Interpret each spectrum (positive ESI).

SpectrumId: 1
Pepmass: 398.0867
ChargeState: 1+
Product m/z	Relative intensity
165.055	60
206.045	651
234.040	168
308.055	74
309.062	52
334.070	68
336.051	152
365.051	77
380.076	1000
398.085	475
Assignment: Ion formula probably C20H16NO8+. (p = 0.61). CE 27.5.
Annotated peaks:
  165.055 C9H9O3+
  206.045 C10H8NO4+
  234.040 C11H8NO5+
  308.055 C17H10NO5+ (C3H6O3 lost)
  334.070 C19H12NO5+ (CH2O2 + H2O lost)
  336.051 C18H10NO6+ (C2H6O2 lost)
  380.076 C20H14NO7+ (H2O lost)
  398.085 C20H16NO8+ precursor

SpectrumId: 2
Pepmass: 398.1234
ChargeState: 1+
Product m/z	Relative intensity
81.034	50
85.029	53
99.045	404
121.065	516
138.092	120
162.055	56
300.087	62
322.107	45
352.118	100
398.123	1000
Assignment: Ion formula probably C21H20NO7+. (p = 0.77). CE 27.5.
Annotated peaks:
  81.034 C5H5O+
  85.029 C4H5O2+
  99.045 C5H7O2+
  121.065 C8H9O+
  138.092 C8H12NO+
  162.055 C9H8NO2+
  300.087 C16H14NO5+ (C5H6O2 lost)
  322.107 C19H16NO4+ (C2H4O3 lost)
  352.118 C20H18NO5+ (CH2O2 lost)
  398.123 C21H20NO7+ precursor

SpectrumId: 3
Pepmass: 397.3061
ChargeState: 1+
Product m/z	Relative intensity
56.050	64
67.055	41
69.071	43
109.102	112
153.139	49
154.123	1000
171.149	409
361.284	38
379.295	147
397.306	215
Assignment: Ion C22H41N2O4+, likely [M+H]+ of C22H40N2O4; structure open. (p = 0.85). CE 27.5.
Annotated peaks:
  56.050 C3H6N+
  67.055 C5H7+
  69.071 C5H9+
  109.102 C8H13+
  153.139 C9H17N2+
  154.123 C9H16NO+
  171.149 C9H19N2O+
  379.295 C22H39N2O3+ (H2O lost)
  397.306 C22H41N2O4+ precursor
Candidates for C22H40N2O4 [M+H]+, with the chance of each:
  NC(=O)CC1(CNC(=O)CCCCCCCCCCCC(=O)O)CCCCC1 (in silico) 11%
  other 89%

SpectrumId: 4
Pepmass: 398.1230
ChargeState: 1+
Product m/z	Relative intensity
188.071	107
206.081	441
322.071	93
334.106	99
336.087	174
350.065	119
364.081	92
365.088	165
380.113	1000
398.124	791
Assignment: Ion C21H20NO7+, likely [M+H]+ of C21H19NO7; structure open. (p = 0.98). CE 27.5.
Annotated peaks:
  188.071 C11H10NO2+
  206.081 C11H12NO3+
  322.071 C18H12NO5+ (C3H8O2 lost)
  336.087 C19H14NO5+ (C2H6O2 lost)
  350.065 C19H12NO6+ (C2H8O lost)
  364.081 C20H14NO6+ (CH6O lost)
  380.113 C21H18NO6+ (H2O lost)
  398.124 C21H20NO7+ precursor
Candidates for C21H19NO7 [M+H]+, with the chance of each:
  COc1cc2ccnc(C(=O)c3ccc(OC)c(OC)c3C(=O)O)c2cc1OC (in silico) 8%
  COc1ccc2c(c1OC)C(=O)OC21C(=O)c2cc3c(cc2CCN1C)OCO3 3%
  other 89%

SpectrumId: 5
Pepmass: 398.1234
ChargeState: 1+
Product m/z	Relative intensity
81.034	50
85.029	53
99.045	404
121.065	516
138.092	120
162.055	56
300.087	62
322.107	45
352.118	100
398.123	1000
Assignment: Ion formula probably C21H20NO7+. (p = 0.77). CE 27.5.
Annotated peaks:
  81.034 C5H5O+
  85.029 C4H5O2+
  99.045 C5H7O2+
  121.065 C8H9O+
  138.092 C8H12NO+
  162.055 C9H8NO2+
  300.087 C16H14NO5+ (C5H6O2 lost)
  322.107 C19H16NO4+ (C2H4O3 lost)
  352.118 C20H18NO5+ (CH2O2 lost)
  398.123 C21H20NO7+ precursor

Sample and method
Source given for the study: Coptis chinensis
Mass spectrometer: Q Exactive
Project: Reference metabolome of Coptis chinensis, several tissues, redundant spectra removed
